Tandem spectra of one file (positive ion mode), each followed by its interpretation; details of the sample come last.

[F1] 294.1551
95.0857 = 166 <C7H11+>
127.0422 = 174 <C9H5N+•>
128.1012 = 145
139.0812 = 159
141.0704 = 131 <C11H9+>
149.0229 = 120 <C8H5O3+>
149.1165 = 128 <C7H17O3+>
151.1113 = 152 <C10H15O+>
230.1378 = 333 <C11H20NO4+>
245.2298 = 135
248.1543 = 145
250.9428 = 135
258.1313 = 283
276.1451 = 999 <C12H22NO6+>
What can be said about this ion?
Composition C12H24NO7+; not identified further. RT 45 s.

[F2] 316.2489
77.0050 = 36
85.0288 = 522 <C4H5O2+>
95.0846 = 42 <C7H11+>
98.9859 = 35
133.1026 = 42
195.1034 = 46
231.0392 = 36
244.0627 = 38
257.1701 = 116
258.1737 = 58
274.9149 = 39
279.1573 = 35
281.0073 = 48
316.2495 = 999 <precursor>
What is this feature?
Composition C17H34NO4+; not identified further. Likely class: Fatty Acyls. RT 329 s.

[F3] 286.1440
115.0534 = 87 <C9H7+>
143.0506 = 104
145.0630 = 39
159.0431 = 45 <C10H7O2+>
171.0422 = 142
172.0493 = 52
173.0610 = 93
185.0237 = 37
201.0551 = 706 <C12H9O3+>
201.8222 = 42
202.0596 = 114
217.9825 = 35
247.0837 = 54
286.1457 = 999 <precursor>
Annotation?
Composition C17H20NO3+; not identified further. Likely class: Benzodioxoles. RT 382 s.

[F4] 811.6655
98.9871 = 57
104.1089 = 42
107.0915 = 39
124.9997 = 80 <C2H6O4P+>
150.9928 = 46
184.0738 = 999 <C5H15NO4P+>
185.0773 = 109
186.0767 = 52
203.0447 = 47 <C10H7N2O3+>
247.8848 = 38
341.2988 = 40
807.6080 = 38
808.5878 = 83
811.6583 = 84
What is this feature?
Lipid: SM 42:3;O2 (C47H91N2O6P, [M+H]+). RT 546 s.

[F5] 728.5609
83.0871 = 57
86.0960 = 90 <C5H12N+>
184.0732 = 999 <C5H15NO4P+>
186.0762 = 73
259.0199 = 57
312.3547 = 52
337.2789 = 153
338.2734 = 55
342.1786 = 57
398.8203 = 52
527.6800 = 58
542.5186 = 71
569.4061 = 54
726.5637 = 150
Which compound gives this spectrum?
Composition C41H79NO7P+; not identified further. Likely class: Glycerophospholipids. RT 548 s.

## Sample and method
Species: Homo sapiens
MS platform: maXis 4G
Preparation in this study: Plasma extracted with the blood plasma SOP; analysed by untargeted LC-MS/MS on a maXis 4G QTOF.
Clinical group: healthy
Material: blood plasma
Study: Nobel twin study blood plasma
